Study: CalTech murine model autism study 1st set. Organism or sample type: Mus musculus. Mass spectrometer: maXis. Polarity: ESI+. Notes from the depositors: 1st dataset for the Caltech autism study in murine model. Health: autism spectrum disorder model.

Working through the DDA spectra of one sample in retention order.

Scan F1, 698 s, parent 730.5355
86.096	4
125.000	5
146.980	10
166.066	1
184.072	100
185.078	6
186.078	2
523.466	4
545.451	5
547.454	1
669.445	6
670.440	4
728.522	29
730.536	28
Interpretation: Ion C40H77NO8P+, likely [M+H]+ of C40H76NO8P; structure open. Likely class: Glycerophospholipids. Estimated probability 0.95.
Peak assignments: m/z 125.000 C2H6O4P+; m/z 184.072 C5H15NO4P+; m/z 545.451 C35H61O4+ loss of C5H16NO4P; m/z 730.536 precursor

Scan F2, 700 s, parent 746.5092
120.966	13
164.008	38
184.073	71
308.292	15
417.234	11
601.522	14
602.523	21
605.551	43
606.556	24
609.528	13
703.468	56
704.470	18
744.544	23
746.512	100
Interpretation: The ion is best explained as C43H73NO7P+.
Peak assignments: m/z 184.073 C5H15NO4P+; m/z 308.292 C20H38NO+; m/z 606.556 C42H72NO+ loss of CHO6P; m/z 703.468 C41H68O7P+ loss of C2H5N; m/z 746.512 precursor

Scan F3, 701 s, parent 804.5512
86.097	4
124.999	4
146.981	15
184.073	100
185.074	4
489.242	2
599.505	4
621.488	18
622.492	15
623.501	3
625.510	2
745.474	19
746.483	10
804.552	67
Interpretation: [M+H]+ of PC 38:7, C46H78NO8P. Estimated probability 0.94.
Peak assignments: m/z 184.073 C5H15NO4P+; m/z 745.474 C43H70O8P+ loss of C3H9N; m/z 804.552 precursor

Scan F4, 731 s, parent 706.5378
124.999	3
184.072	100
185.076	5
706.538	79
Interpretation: Ion C38H77NO8P+, likely [M+H]+ of C38H76NO8P; structure open. Likely class: Glycerophospholipids. Estimated probability 1.00.
Peak assignments: m/z 184.072 C5H15NO4P+; m/z 706.538 precursor

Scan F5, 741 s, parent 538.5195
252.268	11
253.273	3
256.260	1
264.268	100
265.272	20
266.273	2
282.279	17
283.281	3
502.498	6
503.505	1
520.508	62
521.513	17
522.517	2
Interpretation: ceramide; Cer 18:1;O2/16:0; C34H67NO3; [M+H]+.
Peak assignments: m/z 252.268 C17H34N+; m/z 264.268 C18H34N+; m/z 282.279 C18H36NO+; m/z 502.498 C34H64NO+ loss of 2 H2O; m/z 520.508 C34H66NO2+ loss of H2O

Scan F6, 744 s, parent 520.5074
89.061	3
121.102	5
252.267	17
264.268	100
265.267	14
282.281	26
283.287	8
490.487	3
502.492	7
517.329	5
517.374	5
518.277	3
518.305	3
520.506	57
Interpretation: The ion is C34H66NO2+. Likely class: Sphingolipids. Estimated probability 1.00.
Peak assignments: m/z 252.267 C17H34N+; m/z 264.268 C18H34N+; m/z 502.492 C34H64NO+ loss of H2O; m/z 520.506 precursor

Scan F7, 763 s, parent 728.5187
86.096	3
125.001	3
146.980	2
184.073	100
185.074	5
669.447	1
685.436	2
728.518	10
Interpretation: The ion is C38H76NNaO8P+. Likely class: Glycerophospholipids. Another ion of the same compound would help confirm this. Estimated probability 0.98.

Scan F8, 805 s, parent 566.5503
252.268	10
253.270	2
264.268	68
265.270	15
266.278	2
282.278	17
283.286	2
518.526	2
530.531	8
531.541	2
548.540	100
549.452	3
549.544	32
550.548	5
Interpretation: [M+H]+ of Cer 18:1;O2/18:0, C36H71NO3 (rule-based lipid annotation).
Peak assignments: m/z 252.268 C17H34N+; m/z 264.268 C18H34N+; m/z 282.278 C18H36NO+; m/z 548.540 C36H70NO2+ loss of H2O
